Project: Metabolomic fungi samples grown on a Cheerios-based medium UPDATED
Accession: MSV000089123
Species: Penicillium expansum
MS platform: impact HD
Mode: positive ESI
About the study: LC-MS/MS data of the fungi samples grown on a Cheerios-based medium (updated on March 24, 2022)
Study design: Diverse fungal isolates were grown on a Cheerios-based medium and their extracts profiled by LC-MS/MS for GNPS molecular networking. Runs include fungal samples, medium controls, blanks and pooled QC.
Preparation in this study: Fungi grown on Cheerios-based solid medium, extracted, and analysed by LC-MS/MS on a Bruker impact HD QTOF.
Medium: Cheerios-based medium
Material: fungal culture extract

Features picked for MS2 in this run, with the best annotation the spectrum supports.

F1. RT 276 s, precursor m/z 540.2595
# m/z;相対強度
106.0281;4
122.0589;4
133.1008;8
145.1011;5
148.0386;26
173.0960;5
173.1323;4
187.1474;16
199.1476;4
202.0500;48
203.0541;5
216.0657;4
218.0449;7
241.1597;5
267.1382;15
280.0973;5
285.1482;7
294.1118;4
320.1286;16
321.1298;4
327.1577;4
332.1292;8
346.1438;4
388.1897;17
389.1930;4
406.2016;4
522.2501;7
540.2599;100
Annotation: Ion C30H38NO8+, likely [M+H]+ of C30H37NO8; structure open. Likely class: Steroids and steroid derivatives. Estimated probability 0.94.
Ranked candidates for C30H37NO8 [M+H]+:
  CCC(=O)OC1CCC2(C)C3C(O)c4c(cc(-c5cccnc5)oc4=O)OC3(C)CCC2C1(C)COC(C)=O (in silico) (6%)
  Pyripyropene Q, CCC(=O)OCC1(C)C(OC(C)=O)CCC2(C)C3C(O)c4c(cc(-c5cccnc5)oc4=O)OC3(C)CCC12 (6%)
  CC(=O)OC1CC2C3(C)COC(C)(C)OC3CCC2(C)C2C(O)c3c(cc(-c4cccnc4)oc3=O)OC12C (4%)
  other (84%)
Peak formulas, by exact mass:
  106.0281 C6H4NO+
  122.0589 C7H8NO+
  133.1008 C10H13+
  145.1011 C11H13+
  148.0386 C8H6NO2+
  173.0960 C12H13O+
  173.1323 C13H17+
  187.1474 C14H19+
  199.1476 C15H19+
  202.0500 C11H8NO3+
  216.0657 C12H10NO3+
  218.0449 C11H8NO4+
  267.1382 C18H19O2+
  285.1482 C18H21O3+
  294.1118 C18H16NO3+
  320.1286 C20H18NO3+
  327.1577 C20H23O4+
  346.1438 C22H20NO3+ (C8H18O5 lost)
  388.1897 C25H26NO3+ (C5H12O5 lost)
  406.2016 C25H28NO4+ (C5H10O4 lost)
  540.2599 C30H38NO8+ precursor

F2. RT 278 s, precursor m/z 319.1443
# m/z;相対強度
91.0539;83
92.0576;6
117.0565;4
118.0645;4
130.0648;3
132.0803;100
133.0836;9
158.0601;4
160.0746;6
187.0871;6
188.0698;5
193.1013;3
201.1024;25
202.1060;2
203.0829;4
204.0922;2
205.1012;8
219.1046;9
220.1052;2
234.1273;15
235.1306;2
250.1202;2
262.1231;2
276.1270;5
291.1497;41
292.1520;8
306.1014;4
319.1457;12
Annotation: Ion C20H19N2O2+, likely [M+H]+ of C20H18N2O2; structure open. Likely class: Diazines. Estimated probability 0.97.
Ranked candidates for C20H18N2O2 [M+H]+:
  3,6-dibenzylidene-1,4-dimethylpiperazine-2,5-dione, Cn1c(=O)c(=Cc2ccccc2)n(C)c(=O)c1=Cc1ccccc1 (48%)
  other (52%)
Peak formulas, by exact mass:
  91.0539 C7H7+
  132.0803 C9H10N+ (C11H9NO2 lost)
  158.0601 C10H8NO+ (C10H11NO lost)
  160.0746 C10H10NO+ (C10H9NO lost)
  188.0698 C11H10NO2+ (C9H9N lost)
  201.1024 C12H13N2O+ (C8H6O lost)
  205.1012 C16H13+ (C4H6N2O2 lost)
  234.1273 C17H16N+ (C3H3NO2 lost)
  319.1457 C20H19N2O2+ precursor

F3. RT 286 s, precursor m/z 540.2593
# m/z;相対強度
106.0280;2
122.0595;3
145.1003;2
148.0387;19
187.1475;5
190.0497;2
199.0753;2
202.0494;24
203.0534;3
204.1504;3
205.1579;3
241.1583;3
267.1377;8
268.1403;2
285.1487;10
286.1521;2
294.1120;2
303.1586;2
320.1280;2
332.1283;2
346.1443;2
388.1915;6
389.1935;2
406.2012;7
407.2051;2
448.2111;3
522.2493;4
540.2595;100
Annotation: Ion C30H38NO8+, likely [M+H]+ of C30H37NO8; structure open. Likely class: Steroids and steroid derivatives. Estimated probability 0.96.
Ranked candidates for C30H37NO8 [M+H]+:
  CCC(=O)OC1CCC2(C)C3C(O)c4c(cc(-c5cccnc5)oc4=O)OC3(C)CCC2C1(C)COC(C)=O (in silico) (6%)
  Pyripyropene Q, CCC(=O)OCC1(C)C(OC(C)=O)CCC2(C)C3C(O)c4c(cc(-c5cccnc5)oc4=O)OC3(C)CCC12 (6%)
  CC(=O)OC1CC2C3(C)COC(C)(C)OC3CCC2(C)C2C(O)c3c(cc(-c4cccnc4)oc3=O)OC12C (4%)
  other (84%)
Peak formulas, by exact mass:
  106.0280 C6H4NO+
  122.0595 C7H8NO+
  145.1003 C11H13+
  148.0387 C8H6NO2+
  187.1475 C14H19+
  190.0497 C10H8NO3+
  199.0753 C13H11O2+
  202.0494 C11H8NO3+
  204.1504 C14H20O+•
  205.1579 C14H21O+
  241.1583 C17H21O+
  267.1377 C18H19O2+
  285.1487 C18H21O3+
  294.1120 C18H16NO3+
  303.1586 C18H23O4+
  320.1280 C20H18NO3+
  332.1283 C21H18NO3+
  346.1443 C22H20NO3+ (C8H18O5 lost)
  406.2012 C25H28NO4+ (C5H10O4 lost)
  448.2111 C27H30NO5+ (C3H8O3 lost)
  522.2493 C30H36NO7+ (H2O lost)
  540.2595 C30H38NO8+ precursor

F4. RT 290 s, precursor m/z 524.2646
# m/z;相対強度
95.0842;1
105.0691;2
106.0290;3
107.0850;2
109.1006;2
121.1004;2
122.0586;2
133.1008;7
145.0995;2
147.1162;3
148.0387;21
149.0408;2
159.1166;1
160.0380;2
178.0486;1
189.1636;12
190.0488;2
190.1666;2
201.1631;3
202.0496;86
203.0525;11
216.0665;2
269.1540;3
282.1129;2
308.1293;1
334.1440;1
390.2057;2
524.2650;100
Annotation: Composition C30H38NO7+; not identified further. Likely class: Steroids and steroid derivatives. Estimated probability 1.00.
Peak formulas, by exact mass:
  133.1008 C10H13+
  148.0387 C8H6NO2+
  189.1636 C14H21+
  202.0496 C11H8NO3+
  524.2650 C30H38NO7+ precursor

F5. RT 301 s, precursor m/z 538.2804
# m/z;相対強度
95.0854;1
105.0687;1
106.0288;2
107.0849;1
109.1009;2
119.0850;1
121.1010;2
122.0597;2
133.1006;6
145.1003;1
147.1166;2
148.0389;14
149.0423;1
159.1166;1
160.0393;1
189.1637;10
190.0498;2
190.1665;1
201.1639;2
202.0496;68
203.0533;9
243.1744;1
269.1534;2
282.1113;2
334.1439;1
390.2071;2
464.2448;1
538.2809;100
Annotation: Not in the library, but it fragments like Pyripyropene O (CC(=O)OCC1(C)C(OC(C)=O)CCC2(C)C3Cc4c(cc(-c5cccnc5)oc4=O)OC3(C)CCC12) offset by +28.0313 = +C2H4. So [M+H]+ of C31H39NO7. Treat the relationship as a lead only.
Peak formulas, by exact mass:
  95.0854 C7H11+
  105.0687 C8H9+
  106.0288 C6H4NO+
  107.0849 C8H11+
  109.1009 C8H13+
  119.0850 C9H11+
  121.1010 C9H13+
  122.0597 C7H8NO+
  133.1006 C10H13+
  145.1003 C11H13+
  147.1166 C11H15+
  148.0389 C8H6NO2+
  159.1166 C12H15+
  160.0393 C9H6NO2+
  189.1637 C14H21+
  190.0498 C10H8NO3+
  201.1639 C15H21+
  202.0496 C11H8NO3+
  243.1744 C17H23O+
  269.1534 C18H21O2+
  282.1113 C17H16NO3+
  334.1439 C21H20NO3+
  538.2809 C31H40NO7+ precursor

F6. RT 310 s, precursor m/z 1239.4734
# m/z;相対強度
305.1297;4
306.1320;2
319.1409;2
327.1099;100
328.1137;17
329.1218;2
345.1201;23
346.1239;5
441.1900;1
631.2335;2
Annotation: Not annotated.

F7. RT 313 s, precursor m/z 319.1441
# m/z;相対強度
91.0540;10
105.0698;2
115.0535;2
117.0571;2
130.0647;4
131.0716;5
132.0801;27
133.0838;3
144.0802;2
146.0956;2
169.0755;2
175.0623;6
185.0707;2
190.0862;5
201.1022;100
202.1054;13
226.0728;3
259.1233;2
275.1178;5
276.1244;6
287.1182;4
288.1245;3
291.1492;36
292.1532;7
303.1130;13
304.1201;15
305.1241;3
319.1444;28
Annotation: Ion C20H19N2O2+, likely [M+H]+ of C20H18N2O2; structure open. Likely class: Diazines. Estimated probability 0.92.
Ranked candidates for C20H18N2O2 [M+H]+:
  3,6-dibenzylidene-1,4-dimethylpiperazine-2,5-dione, Cn1c(=O)c(=Cc2ccccc2)n(C)c(=O)c1=Cc1ccccc1 (12%)
  3,6-dibenzylidene-5-methoxy-1-methylpyrazin-2-one, COc1nc(=Cc2ccccc2)c(=O)n(C)c1=Cc1ccccc1 (in silico) (12%)
  other (76%)
Peak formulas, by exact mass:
  91.0540 C7H7+
  130.0647 C9H8N+ (C11H11NO2 lost)
  132.0801 C9H10N+ (C11H9NO2 lost)
  190.0862 C11H12NO2+ (C9H7N lost)
  201.1022 C12H13N2O+ (C8H6O lost)
  275.1178 C18H15N2O+ (C2H4O lost)
  287.1182 C19H15N2O+ (CH4O lost)
  291.1492 C19H19N2O+ (CO lost)
  303.1130 C19H15N2O2+ (CH4 lost)
  304.1201 C19H16N2O2+•
  319.1444 C20H19N2O2+ precursor

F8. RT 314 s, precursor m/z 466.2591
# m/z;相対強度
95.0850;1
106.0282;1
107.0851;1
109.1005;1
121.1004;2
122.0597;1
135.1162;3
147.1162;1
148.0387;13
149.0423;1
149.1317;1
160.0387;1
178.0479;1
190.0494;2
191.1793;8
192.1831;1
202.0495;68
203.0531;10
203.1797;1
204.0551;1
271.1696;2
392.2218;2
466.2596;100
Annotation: Ion C28H36NO5+, likely [M+H]+ of C28H35NO5; structure open. Likely class: Naphthopyrans. Estimated probability 0.99.
Ranked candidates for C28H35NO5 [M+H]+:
  Pyripyropene F, CCC(=O)OC1CCC2(C)C3Cc4c(cc(-c5cccnc5)oc4=O)OC3(C)CCC2C1(C)C (49%)
  CCC1(C)C(OC(C)=O)CCC2(C)C3Cc4c(cc(-c5cccnc5)oc4=O)OC3(C)CCC12 (10%)
  other (41%)
Peak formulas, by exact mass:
  135.1162 C10H15+
  148.0387 C8H6NO2+
  191.1793 C14H23+
  202.0495 C11H8NO3+
  466.2596 C28H36NO5+ precursor
